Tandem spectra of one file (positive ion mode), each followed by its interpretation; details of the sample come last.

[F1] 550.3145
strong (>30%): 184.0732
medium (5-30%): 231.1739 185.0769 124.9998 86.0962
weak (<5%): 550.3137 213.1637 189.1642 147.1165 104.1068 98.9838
Ion formula C26H49NO9P+; adduct and structure open. Likely class: Glycerophospholipids. (p = 0.92). Retention 11.3 min.
Fragment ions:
86.0962 C5H12N+
104.1068 C5H14NO+
124.9998 C2H6O4P+
184.0732 C5H15NO4P+
231.1739 C16H23O+
550.3137 C26H49NO9P+ (precursor)

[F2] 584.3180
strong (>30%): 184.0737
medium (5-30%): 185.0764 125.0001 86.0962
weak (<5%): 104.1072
No annotation. Retention 10.3 min.

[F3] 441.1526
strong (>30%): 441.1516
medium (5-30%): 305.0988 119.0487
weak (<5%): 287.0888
Ion C22H26NaO8+, likely [M+Na]+ of C22H26O8; structure open. (p = 0.91). Retention 11.3 min.
Fragment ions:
119.0487 C8H7O+
287.0888 C14H16NaO5+
305.0988 C14H18NaO6+
441.1516 C22H26NaO8+ (precursor)
Possible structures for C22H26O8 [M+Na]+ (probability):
Cc1ccc(C(=O)OCC(O)C(O)C(O)C(O)COC(=O)c2ccc(C)cc2)cc1 (in silico), p=13%
none of these, p=87%

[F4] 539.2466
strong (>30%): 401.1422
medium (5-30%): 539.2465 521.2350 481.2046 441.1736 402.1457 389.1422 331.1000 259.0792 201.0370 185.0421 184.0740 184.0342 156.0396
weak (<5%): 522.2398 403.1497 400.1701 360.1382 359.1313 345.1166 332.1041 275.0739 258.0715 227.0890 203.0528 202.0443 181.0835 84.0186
Ion C25H40NaO11+, likely [M+Na]+ of C25H40O11; structure open. (p = 0.92). Retention 11.8 min.
Fragment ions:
185.0421 C6H10NaO5+
201.0370 C6H10NaO6+
227.0890 C9H16NaO5+
259.0792 C9H16NaO7+
331.1000 C12H20NaO9+
389.1422 C15H26NaO10+
401.1422 C16H26NaO10+
441.1736 C19H30NaO10+
481.2046 C22H34NaO10+
521.2350 C25H38NaO10+
539.2465 C25H40NaO11+ (precursor)

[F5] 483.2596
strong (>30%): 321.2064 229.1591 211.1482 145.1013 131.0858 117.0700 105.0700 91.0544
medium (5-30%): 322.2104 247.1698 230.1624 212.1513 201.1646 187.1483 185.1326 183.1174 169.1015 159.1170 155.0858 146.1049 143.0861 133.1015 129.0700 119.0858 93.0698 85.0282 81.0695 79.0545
Ion formula C25H39O9+; adduct and structure open. (p = 0.98). Retention 11.3 min.
Fragment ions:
79.0545 C6H7+
81.0695 C6H9+
85.0282 C4H5O2+
91.0544 C7H7+
93.0698 C7H9+
105.0700 C8H9+
117.0700 C9H9+
119.0858 C9H11+
129.0700 C10H9+
131.0858 C10H11+
133.1015 C10H13+
143.0861 C11H11+
145.1013 C11H13+
155.0858 C12H11+
159.1170 C12H15+
169.1015 C13H13+
183.1174 C14H15+
185.1326 C14H17+
187.1483 C14H19+
201.1646 C15H21+
211.1482 C16H19+
229.1591 C16H21O+
247.1698 C16H23O2+
321.2064 C19H29O4+

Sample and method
Source: Pseudo-nitzschia multistriata
Acquired on: Bruker Daltonics maXis series
Material: cell pellet endo-metabolites
Medium: artificial sea water
Study: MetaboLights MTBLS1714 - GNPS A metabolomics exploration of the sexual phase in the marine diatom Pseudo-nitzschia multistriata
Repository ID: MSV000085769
